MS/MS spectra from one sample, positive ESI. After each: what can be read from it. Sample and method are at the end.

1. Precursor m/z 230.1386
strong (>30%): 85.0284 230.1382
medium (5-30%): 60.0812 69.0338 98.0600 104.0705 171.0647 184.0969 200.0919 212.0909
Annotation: Level 3: CAR 4:1 | C11H19NO4 | [M+H]+. Double-bond position and branching are not determined. It comes off at 29 s.
Annotated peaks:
  m/z 60.0812 C3H10N+
  m/z 69.0338 C4H5O+
  m/z 85.0284 C4H5O2+
  m/z 98.0600 C5H8NO+
  m/z 104.0705 C4H10NO2+
  m/z 171.0647 C8H11O4+ loss of C3H9N
  m/z 184.0969 C9H14NO3+ loss of C2H6O
  m/z 200.0919 C9H14NO4+ loss of C2H6
  m/z 230.1382 precursor

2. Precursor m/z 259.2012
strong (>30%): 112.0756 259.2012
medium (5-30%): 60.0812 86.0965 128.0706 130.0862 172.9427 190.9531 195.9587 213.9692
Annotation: Composition C13H27N2O3+; not identified further. Estimated probability 1.00. It comes off at 30 s.
Annotated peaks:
  m/z 60.0812 C3H10N+
  m/z 86.0965 C5H12N+
  m/z 112.0756 C6H10NO+
  m/z 128.0706 C6H10NO2+
  m/z 130.0862 C6H12NO2+
  m/z 259.2012 precursor

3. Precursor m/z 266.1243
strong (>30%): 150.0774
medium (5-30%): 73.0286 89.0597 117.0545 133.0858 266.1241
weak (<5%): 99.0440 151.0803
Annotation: C11H16N5O3+; most likely C11H15N5O3 as [M+H]+. No structure assigned. Likely class: Purine nucleosides. Estimated probability 0.97. It comes off at 30 s.
Annotated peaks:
  m/z 73.0286 C3H5O2+
  m/z 99.0440 C5H7O2+
  m/z 117.0545 C5H9O3+
  m/z 150.0774 C6H8N5+
  m/z 266.1241 precursor

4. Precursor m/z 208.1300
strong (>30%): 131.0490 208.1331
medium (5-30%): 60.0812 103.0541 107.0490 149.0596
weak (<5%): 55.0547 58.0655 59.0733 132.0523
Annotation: Composition C12H18NO2+; not identified further. Estimated probability 0.92. It comes off at 35 s.
Annotated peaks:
  m/z 55.0547 C4H7+
  m/z 58.0655 C3H8N+
  m/z 60.0812 C3H10N+
  m/z 103.0541 C8H7+
  m/z 107.0490 C7H7O+
  m/z 131.0490 C9H7O+ loss of C3H11NO
  m/z 149.0596 C9H9O2+ loss of C3H9N
  m/z 208.1331 precursor

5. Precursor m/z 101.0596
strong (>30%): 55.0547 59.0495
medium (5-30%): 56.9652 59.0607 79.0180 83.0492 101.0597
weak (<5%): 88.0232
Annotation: Composition C5H9O2+; not identified further. Possibly formed in the source. Estimated probability 1.00. It comes off at 35 s.
Annotated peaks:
  m/z 55.0547 C4H7+ loss of CH2O2
  m/z 59.0495 C3H7O+ loss of C2H2O
  m/z 83.0492 C5H7O+ loss of H2O
  m/z 101.0597 precursor

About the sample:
Source given for the study: environmental samples
MS platform: Q Exactive
Preparation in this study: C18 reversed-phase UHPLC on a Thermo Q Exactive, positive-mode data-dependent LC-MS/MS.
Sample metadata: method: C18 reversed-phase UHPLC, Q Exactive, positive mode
Project: EMP 500 Metabolomics
Tags: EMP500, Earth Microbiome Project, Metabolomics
